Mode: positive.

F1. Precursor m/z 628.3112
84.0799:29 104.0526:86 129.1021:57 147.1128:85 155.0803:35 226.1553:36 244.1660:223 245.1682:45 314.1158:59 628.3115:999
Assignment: Fragment formulas: 244.1660 C11H22N3O3+, 226.1553 C11H20N3O2+, 155.0803 C7H11N2O2+, 147.1128 C6H15N2O2+, 129.1021 C6H13N2O+, 104.0526 C4H10NS+. Ion C27H46N7O8S+, likely [M+H]+ of C27H45N7O8S; structure open. Class: Polypeptides. (p = 0.94). RT = 96 s.
Structure candidates for C27H45N7O8S [M+H]+, most likely first: CSCCC(NC(=O)C(C)NC(=O)C1CCC(=O)N1)C(=O)NC(C)C(=O)N1CCCC1C(=O)NC(CCCCN)C(=O)O (in silico), p=0.20 | something else, p=0.80

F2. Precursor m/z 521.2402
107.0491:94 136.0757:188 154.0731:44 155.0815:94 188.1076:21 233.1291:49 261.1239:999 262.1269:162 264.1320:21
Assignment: Peaks explained: 261.1239 C14H17N2O3+, 233.1291 C13H17N2O2+, 155.0815 C7H11N2O2+, 136.0757 C8H10NO+, 107.0491 C7H7O+. Ion formula C28H33N4O6+; adduct and structure open. Class: Carboxylic acids and derivatives. (p = 1.00). RT = 88 s

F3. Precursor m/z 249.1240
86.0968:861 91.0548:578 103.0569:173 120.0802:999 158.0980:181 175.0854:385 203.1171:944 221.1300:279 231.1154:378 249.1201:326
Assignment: Fragments: 203.1171 C12H15N2O+, 120.0802 C8H10N+, 86.0968 C5H12N+. Ion formula probably C13H17N2O3+. (p = 0.84). RT = 94 s

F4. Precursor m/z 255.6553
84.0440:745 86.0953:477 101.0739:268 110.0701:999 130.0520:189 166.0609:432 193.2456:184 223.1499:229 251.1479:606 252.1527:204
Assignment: No confident match or formula. RT = 92 s

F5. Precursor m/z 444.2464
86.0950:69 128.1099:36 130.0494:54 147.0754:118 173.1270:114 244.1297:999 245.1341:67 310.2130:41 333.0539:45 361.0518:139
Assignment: Peaks explained: 310.2130 C16H28N3O3+, 244.1297 C10H18N3O4+, 173.1270 C8H17N2O2+, 147.0754 C5H11N2O3+, 130.0494 C5H8NO3+, 86.0950 C5H12N+. Ion C19H34N5O7+, likely [M+H]+ of C19H33N5O7; structure open. (p = 0.94). RT = 89 s.
Structure candidates for C19H33N5O7 [M+H]+, most likely first: CCC(C)C(NC(=O)C(N)CO)C(=O)N1CCCC1C(=O)NC(CCC(N)=O)C(=O)O (in silico), p=0.13 | CC(C)CC(NC(=O)C(N)CO)C(=O)N1CCCC1C(=O)NC(CCC(N)=O)C(=O)O (in silico), p=0.06 | something else, p=0.81

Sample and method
Organism listed for the study: Escherichia coli
MS platform: maXis 4G
Medium: tryptic soy broth
Material: culture supernatant
Extract: solid-phase extraction, methanol eluate
Study: AMG Bloom Attack
Repository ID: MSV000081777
